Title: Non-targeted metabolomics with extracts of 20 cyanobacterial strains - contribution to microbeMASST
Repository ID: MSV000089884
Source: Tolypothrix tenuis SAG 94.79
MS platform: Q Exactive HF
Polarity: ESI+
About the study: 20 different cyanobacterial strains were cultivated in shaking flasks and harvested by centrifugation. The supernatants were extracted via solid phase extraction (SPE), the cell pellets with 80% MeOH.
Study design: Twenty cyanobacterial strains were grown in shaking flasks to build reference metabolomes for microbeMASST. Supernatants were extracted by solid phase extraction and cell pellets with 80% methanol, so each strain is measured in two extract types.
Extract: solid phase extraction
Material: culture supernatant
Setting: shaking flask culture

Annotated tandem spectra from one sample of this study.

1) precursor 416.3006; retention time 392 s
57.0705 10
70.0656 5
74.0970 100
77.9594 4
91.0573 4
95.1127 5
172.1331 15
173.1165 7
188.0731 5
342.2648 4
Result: The ion is C22H42NO6+.
Peak formulas, by exact mass: 342.2648 C19H36NO4+ | 172.1331 C9H18NO2+ | 74.0970 C4H12N+ | 70.0656 C4H8N+ | 57.0705 C4H9+

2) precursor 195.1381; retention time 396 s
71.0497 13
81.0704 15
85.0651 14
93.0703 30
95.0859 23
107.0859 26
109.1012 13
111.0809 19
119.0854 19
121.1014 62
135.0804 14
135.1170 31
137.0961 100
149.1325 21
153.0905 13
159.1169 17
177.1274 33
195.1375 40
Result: The ion is C12H19O2+.
Peak formulas, by exact mass: 195.1375 C12H19O2+ precursor | 177.1274 C12H17O+ | 159.1169 C12H15+ | 153.0905 C9H13O2+ | 149.1325 C11H17+ | 137.0961 C9H13O+ | 135.1170 C10H15+ | 135.0804 C9H11O+ | 121.1014 C9H13+ | 119.0854 C9H11+ | 111.0809 C7H11O+ | 109.1012 C8H13+ | 107.0859 C8H11+ | 95.0859 C7H11+ | 93.0703 C7H9+ | 85.0651 C5H9O+ | 81.0704 C6H9+ | 71.0497 C4H7O+

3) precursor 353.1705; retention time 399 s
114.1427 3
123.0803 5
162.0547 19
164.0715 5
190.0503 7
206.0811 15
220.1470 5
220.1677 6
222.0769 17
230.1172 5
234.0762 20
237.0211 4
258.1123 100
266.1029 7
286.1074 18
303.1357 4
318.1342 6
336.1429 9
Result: The ion is C17H25N2O6+.
Peak formulas, by exact mass: 318.1342 C17H20NO5+ | 286.1074 C16H16NO4+ | 266.1029 C13H16NO5+ | 258.1123 C15H16NO3+ | 234.0762 C12H12NO4+ | 230.1172 C14H16NO2+ | 222.0769 C11H12NO4+ | 206.0811 C11H12NO3+ | 190.0503 C10H8NO3+ | 164.0715 C9H10NO2+ | 162.0547 C9H8NO2+ | 123.0803 C8H11O+

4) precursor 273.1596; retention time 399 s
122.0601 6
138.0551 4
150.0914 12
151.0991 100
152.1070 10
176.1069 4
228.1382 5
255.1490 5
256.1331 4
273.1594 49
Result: C16H21N2O2+; most likely C16H20N2O2 as [M+H]+. No structure assigned.
Peak formulas, by exact mass: 273.1594 C16H21N2O2+ precursor | 256.1331 C16H18NO2+ | 255.1490 C16H19N2O+ | 228.1382 C15H18NO+ | 152.1070 C9H14NO+ | 151.0991 C9H13NO+• | 150.0914 C9H12NO+ | 122.0601 C7H8NO+

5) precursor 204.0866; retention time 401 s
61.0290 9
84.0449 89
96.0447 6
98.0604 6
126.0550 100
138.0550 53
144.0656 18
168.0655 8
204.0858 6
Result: The ion is C8H14NO5+. Likely class: Organooxygen compounds.
Peak formulas, by exact mass: 204.0858 C8H14NO5+ precursor | 168.0655 C8H10NO3+ | 144.0656 C6H10NO3+ | 138.0550 C7H8NO2+ | 126.0550 C6H8NO2+ | 98.0604 C5H8NO+ | 96.0447 C5H6NO+ | 84.0449 C4H6NO+ | 61.0290 C2H5O2+

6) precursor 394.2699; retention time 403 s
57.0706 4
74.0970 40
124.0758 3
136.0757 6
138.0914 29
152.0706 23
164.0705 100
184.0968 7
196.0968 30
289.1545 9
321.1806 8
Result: Formula C21H35N3O4 ([M+H]+), rings plus double bonds: 6. No structure assigned.
Peak formulas, by exact mass: 196.0968 C10H14NO3+ | 184.0968 C9H14NO3+ | 164.0705 C9H10NO2+ | 152.0706 C8H10NO2+ | 138.0914 C8H12NO+ | 136.0757 C8H10NO+ | 74.0970 C4H12N+

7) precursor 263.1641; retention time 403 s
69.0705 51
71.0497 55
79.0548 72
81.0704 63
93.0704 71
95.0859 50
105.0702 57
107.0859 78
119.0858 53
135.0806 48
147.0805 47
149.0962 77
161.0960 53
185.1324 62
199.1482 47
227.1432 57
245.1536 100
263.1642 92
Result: The ion is C16H23O3+.
Peak formulas, by exact mass: 263.1642 C16H23O3+ precursor | 245.1536 C16H21O2+ | 227.1432 C16H19O+ | 199.1482 C15H19+ | 185.1324 C14H17+ | 161.0960 C11H13O+ | 149.0962 C10H13O+ | 147.0805 C10H11O+ | 135.0806 C9H11O+ | 119.0858 C9H11+ | 107.0859 C8H11+ | 105.0702 C8H9+ | 95.0859 C7H11+ | 93.0704 C7H9+ | 81.0704 C6H9+ | 79.0548 C6H7+ | 71.0497 C4H7O+ | 69.0705 C5H9+

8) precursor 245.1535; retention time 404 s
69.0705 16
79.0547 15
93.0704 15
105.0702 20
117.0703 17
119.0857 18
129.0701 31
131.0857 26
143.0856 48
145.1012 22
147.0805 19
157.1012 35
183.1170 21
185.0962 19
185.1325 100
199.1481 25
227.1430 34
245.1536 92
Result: The ion is C16H21O2+. Possibly an in-source product of 7.
Peak formulas, by exact mass: 245.1536 C16H21O2+ precursor | 227.1430 C16H19O+ | 199.1481 C15H19+ | 185.1325 C14H17+ | 185.0962 C13H13O+ | 183.1170 C14H15+ | 157.1012 C12H13+ | 147.0805 C10H11O+ | 145.1012 C11H13+ | 143.0856 C11H11+ | 131.0857 C10H11+ | 129.0701 C10H9+ | 119.0857 C9H11+ | 117.0703 C9H9+ | 105.0702 C8H9+ | 93.0704 C7H9+ | 79.0547 C6H7+ | 69.0705 C5H9+

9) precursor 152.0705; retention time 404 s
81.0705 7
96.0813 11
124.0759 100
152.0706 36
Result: The ion is C8H10NO2+.
Chance of each structure for C8H9NO2 [M+H]+: 0.19 4,5,6,7-tetrahydroisoindole-1,3-dione, O=C1NC(=O)C2=C1CCCC2 | 0.81 not listed
Peak formulas, by exact mass: 152.0706 C8H10NO2+ precursor | 124.0759 C7H10NO+ | 96.0813 C6H10N+ | 81.0705 C6H9+

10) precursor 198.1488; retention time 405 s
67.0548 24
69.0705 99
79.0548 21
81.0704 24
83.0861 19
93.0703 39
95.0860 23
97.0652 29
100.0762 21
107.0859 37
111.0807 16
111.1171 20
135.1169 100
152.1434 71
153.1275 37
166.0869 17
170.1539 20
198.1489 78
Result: The ion is C11H20NO2+.
Peak formulas, by exact mass: 198.1489 C11H20NO2+ precursor | 170.1539 C10H20NO+ | 153.1275 C10H17O+ | 152.1434 C10H18N+ | 135.1169 C10H15+ | 111.1171 C8H15+ | 111.0807 C7H11O+ | 107.0859 C8H11+ | 100.0762 C5H10NO+ | 97.0652 C6H9O+ | 95.0860 C7H11+ | 93.0703 C7H9+ | 83.0861 C6H11+ | 81.0704 C6H9+ | 79.0548 C6H7+ | 69.0705 C5H9+ | 67.0548 C5H7+

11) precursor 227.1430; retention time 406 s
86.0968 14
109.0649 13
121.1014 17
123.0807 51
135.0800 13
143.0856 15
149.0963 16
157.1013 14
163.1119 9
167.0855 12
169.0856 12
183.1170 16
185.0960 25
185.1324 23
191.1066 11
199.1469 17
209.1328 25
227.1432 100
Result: Precursor ion composition C16H19O+; no structure assigned. Co-elutes with 7, which gives this ion as a fragment: possibly formed in the source.
Peak formulas, by exact mass: 227.1432 C16H19O+ precursor | 209.1328 C16H17+ | 185.1324 C14H17+ | 185.0960 C13H13O+ | 183.1170 C14H15+ | 167.0855 C13H11+ | 163.1119 C11H15O+ | 157.1013 C12H13+ | 149.0963 C10H13O+ | 143.0856 C11H11+ | 135.0800 C9H11O+ | 123.0807 C8H11O+ | 121.1014 C9H13+ | 109.0649 C7H9O+

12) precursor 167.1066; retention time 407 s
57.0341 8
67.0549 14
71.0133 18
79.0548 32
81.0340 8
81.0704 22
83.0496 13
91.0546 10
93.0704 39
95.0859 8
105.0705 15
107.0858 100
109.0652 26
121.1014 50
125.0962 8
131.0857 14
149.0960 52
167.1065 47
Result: The ion is C10H15O2+.
Peak formulas, by exact mass: 167.1065 C10H15O2+ precursor | 149.0960 C10H13O+ | 131.0857 C10H11+ | 125.0962 C8H13O+ | 121.1014 C9H13+ | 109.0652 C7H9O+ | 107.0858 C8H11+ | 105.0705 C8H9+ | 95.0859 C7H11+ | 93.0704 C7H9+ | 91.0546 C7H7+ | 83.0496 C5H7O+ | 81.0704 C6H9+ | 81.0340 C5H5O+ | 79.0548 C6H7+ | 71.0133 C3H3O2+ | 67.0549 C5H7+ | 57.0341 C3H5O+

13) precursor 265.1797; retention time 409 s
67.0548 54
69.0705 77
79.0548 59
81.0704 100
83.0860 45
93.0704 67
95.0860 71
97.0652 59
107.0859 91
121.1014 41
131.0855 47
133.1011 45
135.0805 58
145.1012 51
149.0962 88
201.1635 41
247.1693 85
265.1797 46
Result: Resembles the [M+H-2H2O]+ spectrum of FA 18:2;O3 (m/z 293.2111); the precursor differs by -C2H4. That gives C16H25O3+. The scaffold is a hypothesis.
Peak formulas, by exact mass: 265.1797 C16H25O3+ precursor | 247.1693 C16H23O2+ | 201.1635 C15H21+ | 149.0962 C10H13O+ | 145.1012 C11H13+ | 135.0805 C9H11O+ | 133.1011 C10H13+ | 131.0855 C10H11+ | 121.1014 C9H13+ | 107.0859 C8H11+ | 97.0652 C6H9O+ | 95.0860 C7H11+ | 93.0704 C7H9+ | 83.0860 C6H11+ | 81.0704 C6H9+ | 79.0548 C6H7+ | 69.0705 C5H9+ | 67.0548 C5H7+

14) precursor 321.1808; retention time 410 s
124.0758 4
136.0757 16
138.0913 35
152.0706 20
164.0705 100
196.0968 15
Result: Best formula C17H24N2O4 as [M+H]+; not identified further.
Peak formulas, by exact mass: 196.0968 C10H14NO3+ | 164.0705 C9H10NO2+ | 152.0706 C8H10NO2+ | 138.0913 C8H12NO+ | 136.0757 C8H10NO+ | 124.0758 C7H10NO+

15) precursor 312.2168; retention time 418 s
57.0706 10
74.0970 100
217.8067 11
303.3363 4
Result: The ion is C17H30NO4+.
Chance of each structure for C17H26O4 [M+NH4]+: 0.24 Embelin, CCCCCCCCCCCC1=C(O)C(=O)C=C(O)C1=O | 0.76 not listed
Peak formulas, by exact mass: 74.0970 C4H12N+ | 57.0706 C4H9+

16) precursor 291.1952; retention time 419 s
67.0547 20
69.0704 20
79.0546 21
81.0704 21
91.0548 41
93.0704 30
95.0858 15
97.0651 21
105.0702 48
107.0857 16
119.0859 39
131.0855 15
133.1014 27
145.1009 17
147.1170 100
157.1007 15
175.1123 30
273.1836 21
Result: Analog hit: FA 18:4;O | [M+H-H2O]+ | delta +15.9949 | +O. Ion formula C18H27O3+. Probably an extra oxygen (hydroxylated or oxidized form); the site is not known. The link is tentative.
Peak formulas, by exact mass: 175.1123 C12H15O+ | 157.1007 C12H13+ | 147.1170 C11H15+ | 145.1009 C11H13+ | 133.1014 C10H13+ | 131.0855 C10H11+ | 119.0859 C9H11+ | 107.0857 C8H11+ | 105.0702 C8H9+ | 97.0651 C6H9O+ | 95.0858 C7H11+ | 93.0704 C7H9+ | 91.0548 C7H7+ | 81.0704 C6H9+ | 79.0546 C6H7+ | 69.0704 C5H9+ | 67.0547 C5H7+

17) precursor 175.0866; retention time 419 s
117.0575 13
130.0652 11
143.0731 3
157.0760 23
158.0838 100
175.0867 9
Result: C10H11N2O+; most likely C10H10N2O as [M+H]+. No structure assigned.
Chance of each structure for C10H10N2O [M+H]+: 0.45 (NE)-N-[2-(1H-indol-3-yl)ethylidene]hydroxylamine, ON=CCc1c[nH]c2ccccc12 | 0.55 not listed
Peak formulas, by exact mass: 175.0867 C10H11N2O+ precursor | 158.0838 C10H10N2+• | 157.0760 C10H9N2+ | 130.0652 C9H8N+ | 117.0575 C8H7N+•

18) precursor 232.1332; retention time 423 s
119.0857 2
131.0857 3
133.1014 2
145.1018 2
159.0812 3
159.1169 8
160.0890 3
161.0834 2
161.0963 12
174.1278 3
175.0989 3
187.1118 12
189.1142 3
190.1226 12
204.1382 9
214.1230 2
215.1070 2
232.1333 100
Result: The ion is C14H18NO2+.
Peak formulas, by exact mass: 232.1333 C14H18NO2+ precursor | 215.1070 C14H15O2+ | 214.1230 C14H16NO+ | 204.1382 C13H18NO+ | 190.1226 C12H16NO+ | 187.1118 C13H15O+ | 175.0989 C11H13NO+• | 174.1278 C12H16N+ | 161.0963 C11H13O+ | 161.0834 C10H11NO+• | 160.0890 C11H12O+• | 159.1169 C12H15+ | 159.0812 C11H11O+ | 145.1018 C11H13+ | 133.1014 C10H13+ | 131.0857 C10H11+ | 119.0857 C9H11+

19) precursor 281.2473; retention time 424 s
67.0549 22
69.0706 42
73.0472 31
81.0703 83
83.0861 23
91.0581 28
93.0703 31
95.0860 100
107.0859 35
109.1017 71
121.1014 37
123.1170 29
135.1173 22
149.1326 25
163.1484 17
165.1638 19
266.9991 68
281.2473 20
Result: The ion is C18H33O2+.
Peak formulas, by exact mass: 281.2473 C18H33O2+ precursor | 165.1638 C12H21+ | 163.1484 C12H19+ | 149.1326 C11H17+ | 135.1173 C10H15+ | 123.1170 C9H15+ | 121.1014 C9H13+ | 109.1017 C8H13+ | 107.0859 C8H11+ | 95.0860 C7H11+ | 93.0703 C7H9+ | 83.0861 C6H11+ | 81.0703 C6H9+ | 69.0706 C5H9+ | 67.0549 C5H7+

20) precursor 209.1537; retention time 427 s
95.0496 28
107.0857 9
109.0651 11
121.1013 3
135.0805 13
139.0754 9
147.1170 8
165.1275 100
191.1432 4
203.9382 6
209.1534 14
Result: The ion is C13H21O2+.
Peak formulas, by exact mass: 209.1534 C13H21O2+ precursor | 191.1432 C13H19O+ | 165.1275 C11H17O+ | 147.1170 C11H15+ | 139.0754 C8H11O2+ | 135.0805 C9H11O+ | 109.0651 C7H9O+ | 107.0857 C8H11+ | 95.0496 C6H7O+

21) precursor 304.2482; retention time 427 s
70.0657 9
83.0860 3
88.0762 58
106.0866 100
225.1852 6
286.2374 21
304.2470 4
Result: Level 3: related to the [M+H]+ ion of a known compound, O=C(CCCCCCCCCO)N(CCO)CCO, with +C2H4 (+28.0313 Da). Ion C16H34NO4+, neutral C16H33NO4. Reads as C2H4 more (chain two carbons longer, or two methyls).
Peak formulas, by exact mass: 304.2470 C16H34NO4+ precursor | 286.2374 C16H32NO3+ | 106.0866 C4H12NO2+ | 88.0762 C4H10NO+ | 83.0860 C6H11+ | 70.0657 C4H8N+

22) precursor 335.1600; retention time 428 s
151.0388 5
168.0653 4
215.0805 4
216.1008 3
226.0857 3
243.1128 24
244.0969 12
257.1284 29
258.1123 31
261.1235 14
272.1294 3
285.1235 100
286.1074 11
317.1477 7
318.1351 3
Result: The ion is C17H23N2O5+.
Peak formulas, by exact mass: 286.1074 C16H16NO4+ | 285.1235 C16H17N2O3+ | 261.1235 C14H17N2O3+ | 258.1123 C15H16NO3+ | 257.1284 C15H17N2O2+ | 244.0969 C14H14NO3+ | 243.1128 C14H15N2O2+ | 168.0653 C8H10NO3+ | 151.0388 C8H7O3+

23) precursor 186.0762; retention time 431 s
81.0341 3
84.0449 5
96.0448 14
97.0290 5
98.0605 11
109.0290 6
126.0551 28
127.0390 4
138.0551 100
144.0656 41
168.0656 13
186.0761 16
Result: The ion is C8H12NO4+.
Chance of each structure: 0.30 N-acetylglucosamine, CC(=O)NC1C(O)OC(CO)C(O)C1O as [M+H-2H2O]+ | 0.13 N-Acetyl-D-Mannosamine, CC(=O)NC(C=O)C(O)C(O)C(O)CO as [M+H-2H2O]+ | 0.09 CC(=O)NC1C2OCC(O2)C(O)C1O as [M+H-H2O]+ | 0.08 2-Acetamidoglucal, CC(=O)NC1=COC(CO)C(O)C1O as [M+H-H2O]+ | 0.06 CC(=O)NC1=CC(O)C(CO)OC1O as [M+H-H2O]+ | 0.34 not listed
Peak formulas, by exact mass: 186.0761 C8H12NO4+ precursor | 168.0656 C8H10NO3+ | 144.0656 C6H10NO3+ | 138.0551 C7H8NO2+ | 127.0390 C6H7O3+ | 126.0551 C6H8NO2+ | 109.0290 C6H5O2+ | 98.0605 C5H8NO+ | 97.0290 C5H5O2+ | 96.0448 C5H6NO+ | 84.0449 C4H6NO+

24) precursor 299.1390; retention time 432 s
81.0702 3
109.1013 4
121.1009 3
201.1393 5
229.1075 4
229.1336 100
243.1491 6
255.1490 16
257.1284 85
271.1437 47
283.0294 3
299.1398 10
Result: The ion is C17H19N2O3+.
Peak formulas, by exact mass: 299.1398 C17H19N2O3+ precursor | 271.1437 C16H19N2O2+ | 257.1284 C15H17N2O2+ | 255.1490 C16H19N2O+ | 243.1491 C15H19N2O+ | 229.1336 C14H17N2O+ | 201.1393 C13H17N2+ | 109.1013 C8H13+

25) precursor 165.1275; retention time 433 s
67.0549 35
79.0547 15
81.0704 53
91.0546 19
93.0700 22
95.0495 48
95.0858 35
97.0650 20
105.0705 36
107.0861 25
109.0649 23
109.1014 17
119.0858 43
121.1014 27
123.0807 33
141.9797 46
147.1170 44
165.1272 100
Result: The ion is C11H17O+.
Peak formulas, by exact mass: 165.1272 C11H17O+ precursor | 147.1170 C11H15+ | 123.0807 C8H11O+ | 121.1014 C9H13+ | 119.0858 C9H11+ | 109.1014 C8H13+ | 109.0649 C7H9O+ | 107.0861 C8H11+ | 105.0705 C8H9+ | 97.0650 C6H9O+ | 95.0858 C7H11+ | 95.0495 C6H7O+ | 93.0700 C7H9+ | 91.0546 C7H7+ | 81.0704 C6H9+ | 79.0547 C6H7+ | 67.0549 C5H7+

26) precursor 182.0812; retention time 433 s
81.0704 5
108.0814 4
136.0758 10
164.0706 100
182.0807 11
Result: C9H12NO3+; most likely C9H11NO3 as [M+H]+. No structure assigned.
Peak formulas, by exact mass: 182.0807 C9H12NO3+ precursor | 164.0706 C9H10NO2+ | 136.0758 C8H10NO+ | 108.0814 C7H10N+ | 81.0704 C6H9+

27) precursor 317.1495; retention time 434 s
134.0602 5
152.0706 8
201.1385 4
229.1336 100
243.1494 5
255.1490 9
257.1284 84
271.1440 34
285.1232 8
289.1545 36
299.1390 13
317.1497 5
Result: C17H21N2O4+; most likely C17H20N2O4 as [M+H]+. No structure assigned. Likely class: Tetrapyrroles and derivatives.
Chance of each structure for C17H20N2O4 [M+H]+: 0.11 CCC1=C(C)C(=O)NC1=Cc1[nH]c(C=O)c(CCC(=O)O)c1C (in silico) | 0.05 CCC1=C(C)C(=Cc2[nH]c(C=O)c(CCC(=O)O)c2C)NC1=O (in silico) | 0.84 not listed
Peak formulas, by exact mass: 317.1497 C17H21N2O4+ precursor | 299.1390 C17H19N2O3+ | 289.1545 C16H21N2O3+ | 285.1232 C16H17N2O3+ | 271.1440 C16H19N2O2+ | 257.1284 C15H17N2O2+ | 255.1490 C16H19N2O+ | 243.1494 C15H19N2O+ | 229.1336 C14H17N2O+ | 152.0706 C8H10NO2+ | 134.0602 C8H8NO+

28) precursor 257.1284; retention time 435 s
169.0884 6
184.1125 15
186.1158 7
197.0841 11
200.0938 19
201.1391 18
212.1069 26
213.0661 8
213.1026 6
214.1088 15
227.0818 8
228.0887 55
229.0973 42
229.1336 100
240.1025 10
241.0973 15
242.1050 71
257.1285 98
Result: The ion is C15H17N2O2+.
Peak formulas, by exact mass: 257.1285 C15H17N2O2+ precursor | 242.1050 C14H14N2O2+• | 241.0973 C14H13N2O2+ | 240.1025 C15H14NO2+ | 229.1336 C14H17N2O+ | 229.0973 C13H13N2O2+ | 227.0818 C13H11N2O2+ | 213.1026 C13H13N2O+ | 213.0661 C12H9N2O2+ | 212.1069 C14H14NO+ | 201.1391 C13H17N2+ | 197.0841 C13H11NO+• | 184.1125 C13H14N+

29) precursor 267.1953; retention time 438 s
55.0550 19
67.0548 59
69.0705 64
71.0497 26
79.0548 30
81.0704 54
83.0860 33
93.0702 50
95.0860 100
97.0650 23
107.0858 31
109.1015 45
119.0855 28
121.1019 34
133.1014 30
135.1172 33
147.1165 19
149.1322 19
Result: The ion is C16H27O3+.
Peak formulas, by exact mass: 149.1322 C11H17+ | 147.1165 C11H15+ | 135.1172 C10H15+ | 133.1014 C10H13+ | 121.1019 C9H13+ | 119.0855 C9H11+ | 109.1015 C8H13+ | 107.0858 C8H11+ | 97.0650 C6H9O+ | 95.0860 C7H11+ | 93.0702 C7H9+ | 83.0860 C6H11+ | 81.0704 C6H9+ | 79.0548 C6H7+ | 71.0497 C4H7O+ | 69.0705 C5H9+ | 67.0548 C5H7+ | 55.0550 C4H7+
